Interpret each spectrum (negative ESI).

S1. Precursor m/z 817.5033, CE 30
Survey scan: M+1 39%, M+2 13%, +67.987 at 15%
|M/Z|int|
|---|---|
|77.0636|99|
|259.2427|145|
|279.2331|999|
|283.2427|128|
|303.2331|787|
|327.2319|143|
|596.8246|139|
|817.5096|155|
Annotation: C46H74O10P-; most likely C46H75O10P as [M-H]-. No structure assigned. Class: Glycerophospholipids. (p = 0.99). Retention 11.7 min.
Peaks:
- 259.2427: C19H31-
- 279.2331: C18H31O2-
- 283.2427: C21H31-
- 303.2331: C20H31O2-
- 327.2319: C22H31O2-
- 817.5096: C46H74O10P- precursor

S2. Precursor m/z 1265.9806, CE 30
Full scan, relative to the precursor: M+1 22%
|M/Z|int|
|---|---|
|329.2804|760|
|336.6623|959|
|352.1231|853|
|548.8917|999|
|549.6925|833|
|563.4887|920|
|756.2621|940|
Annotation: No annotation. Retention 12.2 min.

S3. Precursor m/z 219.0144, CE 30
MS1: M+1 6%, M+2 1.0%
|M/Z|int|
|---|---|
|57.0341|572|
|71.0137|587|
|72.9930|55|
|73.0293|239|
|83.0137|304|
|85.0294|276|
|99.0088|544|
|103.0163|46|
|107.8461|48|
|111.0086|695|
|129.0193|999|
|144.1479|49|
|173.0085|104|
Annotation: The ion is C7H7O8-. (p = 0.99). Retention 12.0 min.
Peaks:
- 57.0341: C3H5O-
- 71.0137: C3H3O2-
- 72.9930: C2HO3-
- 73.0293: C3H5O2-
- 83.0137: C4H3O2-
- 85.0294: C4H5O2-
- 99.0088: C4H3O3-
- 111.0086: C5H3O3-
- 129.0193: C5H5O4- (C2H2O4 lost)
- 173.0085: C6H5O6- (CH2O2 lost)

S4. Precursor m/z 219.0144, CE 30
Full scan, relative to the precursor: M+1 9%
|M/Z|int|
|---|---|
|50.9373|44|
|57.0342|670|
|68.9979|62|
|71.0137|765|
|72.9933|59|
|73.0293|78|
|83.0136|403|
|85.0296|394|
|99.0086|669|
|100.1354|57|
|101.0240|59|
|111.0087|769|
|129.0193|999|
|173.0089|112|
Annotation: The ion is C7H7O8-. (p = 0.99). Retention 12.6 min.
Peaks:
- 57.0342: C3H5O-
- 68.9979: C3HO2-
- 71.0137: C3H3O2-
- 72.9933: C2HO3-
- 73.0293: C3H5O2-
- 83.0136: C4H3O2-
- 85.0296: C4H5O2-
- 99.0086: C4H3O3-
- 101.0240: C4H5O3-
- 111.0087: C5H3O3-
- 129.0193: C5H5O4- (C2H2O4 lost)
- 173.0089: C6H5O6- (CH2O2 lost)

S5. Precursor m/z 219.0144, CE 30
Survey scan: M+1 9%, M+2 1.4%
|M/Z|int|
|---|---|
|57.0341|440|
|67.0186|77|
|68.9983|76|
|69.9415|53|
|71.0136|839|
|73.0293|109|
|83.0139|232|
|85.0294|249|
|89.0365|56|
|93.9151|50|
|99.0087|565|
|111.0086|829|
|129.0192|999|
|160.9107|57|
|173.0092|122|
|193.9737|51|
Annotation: The ion is C7H7O8-. (p = 0.99). Retention 12.5 min.
Peaks:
- 57.0341: C3H5O-
- 67.0186: C4H3O-
- 68.9983: C3HO2-
- 71.0136: C3H3O2-
- 73.0293: C3H5O2-
- 83.0139: C4H3O2-
- 85.0294: C4H5O2-
- 99.0087: C4H3O3-
- 111.0086: C5H3O3-
- 129.0192: C5H5O4- (C2H2O4 lost)
- 173.0092: C6H5O6- (CH2O2 lost)

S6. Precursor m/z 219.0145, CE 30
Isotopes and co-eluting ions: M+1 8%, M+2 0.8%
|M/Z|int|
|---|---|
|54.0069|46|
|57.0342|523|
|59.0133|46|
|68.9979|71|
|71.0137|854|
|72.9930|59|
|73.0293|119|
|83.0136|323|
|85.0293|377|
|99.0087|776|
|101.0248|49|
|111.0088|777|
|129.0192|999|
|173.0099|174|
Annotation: The ion is C7H7O8-. (p = 0.99). Retention 11.8 min.
Peaks:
- 57.0342: C3H5O-
- 59.0133: C2H3O2-
- 68.9979: C3HO2-
- 71.0137: C3H3O2-
- 72.9930: C2HO3-
- 73.0293: C3H5O2-
- 83.0136: C4H3O2-
- 85.0293: C4H5O2-
- 99.0087: C4H3O3-
- 101.0248: C4H5O3-
- 111.0088: C5H3O3-
- 129.0192: C5H5O4- (C2H2O4 lost)
- 173.0099: C6H5O6- (CH2O2 lost)

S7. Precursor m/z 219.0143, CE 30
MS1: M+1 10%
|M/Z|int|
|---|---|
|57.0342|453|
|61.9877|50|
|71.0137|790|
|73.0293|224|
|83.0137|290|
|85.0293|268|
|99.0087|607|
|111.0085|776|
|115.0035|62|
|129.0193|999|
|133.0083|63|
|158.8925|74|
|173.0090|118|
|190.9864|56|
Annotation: The ion is C7H7O8-. (p = 0.99). Retention 12.3 min.
Peaks:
- 57.0342: C3H5O-
- 71.0137: C3H3O2-
- 73.0293: C3H5O2-
- 83.0137: C4H3O2-
- 85.0293: C4H5O2-
- 99.0087: C4H3O3-
- 111.0085: C5H3O3-
- 115.0035: C4H3O4-
- 129.0193: C5H5O4- (C2H2O4 lost)
- 173.0090: C6H5O6- (CH2O2 lost)

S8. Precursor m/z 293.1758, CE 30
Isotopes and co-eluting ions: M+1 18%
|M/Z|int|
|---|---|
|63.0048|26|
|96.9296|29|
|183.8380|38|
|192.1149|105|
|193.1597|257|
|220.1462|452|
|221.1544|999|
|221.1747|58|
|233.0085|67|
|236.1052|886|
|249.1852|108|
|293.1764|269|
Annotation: The ion is C17H25O4-. Class: Prenol lipids. (p = 1.00). Retention 12.5 min.
Peaks:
- 192.1149: C12H16O2-•
- 193.1597: C13H21O-
- 220.1462: C14H20O2-•
- 221.1544: C14H21O2- (C3H4O2 lost)
- 236.1052: C13H16O4-•
- 249.1852: C16H25O2- (CO2 lost)
- 293.1764: C17H25O4- precursor

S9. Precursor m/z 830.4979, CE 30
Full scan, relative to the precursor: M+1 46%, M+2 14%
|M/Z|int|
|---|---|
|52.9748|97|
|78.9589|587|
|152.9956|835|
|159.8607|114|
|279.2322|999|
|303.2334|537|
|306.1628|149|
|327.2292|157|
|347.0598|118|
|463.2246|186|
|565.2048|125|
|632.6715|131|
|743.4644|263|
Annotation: Head-group and chain ions give phosphatidylserine: PS 20:4_20:4, C46H74NO10P, [M-H]-. Retention 12.4 min.
Peaks:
- 78.9589: O3P-
- 152.9956: C3H6O5P-
- 279.2322: C18H31O2-
- 303.2334: C20H31O2-
- 463.2246: C25H36O6P-
- 743.4644: C43H68O8P- (C3H5NO2 lost)

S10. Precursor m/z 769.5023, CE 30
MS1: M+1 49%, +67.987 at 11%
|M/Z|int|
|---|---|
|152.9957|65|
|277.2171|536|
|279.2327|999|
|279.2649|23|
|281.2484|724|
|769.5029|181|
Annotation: Level 3: PG 36:4 | C42H75O10P | [M-H]-. Retention 12.5 min.
Peaks:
- 152.9957: C3H6O5P-
- 277.2171: C18H29O2-
- 279.2327: C18H31O2-
- 281.2484: C18H33O2-
- 769.5029: C42H74O10P- precursor

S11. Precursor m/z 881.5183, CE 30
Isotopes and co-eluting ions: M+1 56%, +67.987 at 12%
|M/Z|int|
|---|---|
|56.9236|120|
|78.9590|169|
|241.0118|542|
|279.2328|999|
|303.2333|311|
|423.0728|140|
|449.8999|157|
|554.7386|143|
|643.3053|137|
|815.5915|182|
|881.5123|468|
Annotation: PI 18:2_20:4, C47H79O13P, [M-H]-; phosphatidylinositol by its class-specific fragments. Retention 12.6 min.
Peaks:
- 78.9590: O3P-
- 241.0118: C6H10O8P-
- 279.2328: C18H31O2-
- 303.2333: C20H31O2-
- 423.0728: C22H15O9-
- 881.5123: C47H78O13P- precursor

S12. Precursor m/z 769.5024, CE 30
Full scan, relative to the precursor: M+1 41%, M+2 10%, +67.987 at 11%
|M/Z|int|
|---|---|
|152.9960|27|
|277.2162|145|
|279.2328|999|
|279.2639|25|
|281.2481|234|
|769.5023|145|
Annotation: PG 18:2_18:2, C42H75O10P, [M-H]-; phosphatidylglycerol (or its isomer BMP) by its class-specific fragments. Retention 12.7 min.
Peaks:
- 277.2162: C18H29O2-
- 279.2328: C18H31O2-
- 281.2481: C18H33O2-
- 769.5023: C42H74O10P- precursor

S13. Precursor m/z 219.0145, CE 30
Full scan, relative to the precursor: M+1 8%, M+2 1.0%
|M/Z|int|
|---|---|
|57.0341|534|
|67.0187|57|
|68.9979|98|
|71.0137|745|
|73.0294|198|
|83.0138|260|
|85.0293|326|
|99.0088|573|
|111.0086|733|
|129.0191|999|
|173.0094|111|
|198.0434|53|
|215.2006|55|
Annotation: The ion is C7H7O8-. (p = 0.99). Retention 12.1 min.
Peaks:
- 57.0341: C3H5O-
- 67.0187: C4H3O-
- 68.9979: C3HO2-
- 71.0137: C3H3O2-
- 73.0294: C3H5O2-
- 83.0138: C4H3O2-
- 85.0293: C4H5O2-
- 99.0088: C4H3O3-
- 111.0086: C5H3O3-
- 129.0191: C5H5O4- (C2H2O4 lost)
- 173.0094: C6H5O6- (CH2O2 lost)

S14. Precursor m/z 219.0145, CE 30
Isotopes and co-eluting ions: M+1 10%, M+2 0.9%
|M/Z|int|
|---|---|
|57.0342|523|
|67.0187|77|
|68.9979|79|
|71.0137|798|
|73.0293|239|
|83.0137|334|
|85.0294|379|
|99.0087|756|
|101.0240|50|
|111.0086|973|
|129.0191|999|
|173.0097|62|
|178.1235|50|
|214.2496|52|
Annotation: The ion is C7H7O8-. (p = 0.99). Retention 11.6 min.
Peaks:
- 57.0342: C3H5O-
- 67.0187: C4H3O-
- 68.9979: C3HO2-
- 71.0137: C3H3O2-
- 73.0293: C3H5O2-
- 83.0137: C4H3O2-
- 85.0294: C4H5O2-
- 99.0087: C4H3O3-
- 101.0240: C4H5O3-
- 111.0086: C5H3O3-
- 129.0191: C5H5O4- (C2H2O4 lost)
- 173.0097: C6H5O6- (CH2O2 lost)

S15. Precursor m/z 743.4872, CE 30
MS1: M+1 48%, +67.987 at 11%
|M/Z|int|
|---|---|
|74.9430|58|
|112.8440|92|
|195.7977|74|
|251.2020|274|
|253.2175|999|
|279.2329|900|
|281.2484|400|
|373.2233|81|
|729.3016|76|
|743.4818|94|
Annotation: C40H72O10P-; most likely C40H73O10P as [M-H]-. No structure assigned. Class: Glycerophospholipids. (p = 0.99). Retention 12.1 min.
Peaks:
- 251.2020: C16H27O2-
- 253.2175: C16H29O2-
- 279.2329: C18H31O2-
- 281.2484: C18H33O2-
- 373.2233: C19H33O7-
- 743.4818: C40H72O10P- precursor

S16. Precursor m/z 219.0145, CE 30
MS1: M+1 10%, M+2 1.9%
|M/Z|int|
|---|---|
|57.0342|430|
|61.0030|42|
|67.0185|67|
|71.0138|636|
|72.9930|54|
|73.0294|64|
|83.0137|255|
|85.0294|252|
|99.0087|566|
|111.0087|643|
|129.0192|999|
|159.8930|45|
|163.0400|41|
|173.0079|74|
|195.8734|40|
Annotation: The ion is C7H7O8-. (p = 0.99). Retention 11.3 min.
Peaks:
- 57.0342: C3H5O-
- 67.0185: C4H3O-
- 71.0138: C3H3O2-
- 72.9930: C2HO3-
- 73.0294: C3H5O2-
- 83.0137: C4H3O2-
- 85.0294: C4H5O2-
- 99.0087: C4H3O3-
- 111.0087: C5H3O3-
- 129.0192: C5H5O4- (C2H2O4 lost)

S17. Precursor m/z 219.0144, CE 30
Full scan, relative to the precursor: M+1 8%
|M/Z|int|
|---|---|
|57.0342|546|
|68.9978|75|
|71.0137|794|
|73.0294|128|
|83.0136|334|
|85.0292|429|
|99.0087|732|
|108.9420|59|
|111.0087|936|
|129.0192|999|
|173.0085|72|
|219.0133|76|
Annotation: The ion is C7H7O8-. (p = 0.99). Retention 11.4 min.
Peaks:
- 57.0342: C3H5O-
- 68.9978: C3HO2-
- 71.0137: C3H3O2-
- 73.0294: C3H5O2-
- 83.0136: C4H3O2-
- 85.0292: C4H5O2-
- 99.0087: C4H3O3-
- 111.0087: C5H3O3-
- 129.0192: C5H5O4- (C2H2O4 lost)
- 173.0085: C6H5O6- (CH2O2 lost)
- 219.0133: C7H7O8- precursor

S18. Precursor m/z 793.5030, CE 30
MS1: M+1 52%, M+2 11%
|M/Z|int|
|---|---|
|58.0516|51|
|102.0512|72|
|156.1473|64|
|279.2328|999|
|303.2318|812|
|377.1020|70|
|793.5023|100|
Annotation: Ion formula probably C44H74O10P-. Retention 11.9 min.
Peaks:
- 279.2328: C18H31O2-
- 303.2318: C20H31O2-
- 377.1020: C22H17O6-
- 793.5023: C44H74O10P- precursor

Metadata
Instrument: Thermo Q Exactive Orbitrap
Preparation in this study: Heart tissue (15 mg) extracted with 90% isopropanol, dried, reconstituted in acetonitrile/isopropanol/water with Splash Lipidomix standards. C18 reversed-phase UHPLC, Q Exactive Orbitrap, data-dependent MS/MS, positive and negative mode in separate runs.
Method: negative mode
Run type: pooled QC
Sample metadata: chromatography: Reversed phase; Imtakt Cadenza CD-C18 (150 x 2.1mm, 3um); sample source: Heart; treatment: Control Diet
Title: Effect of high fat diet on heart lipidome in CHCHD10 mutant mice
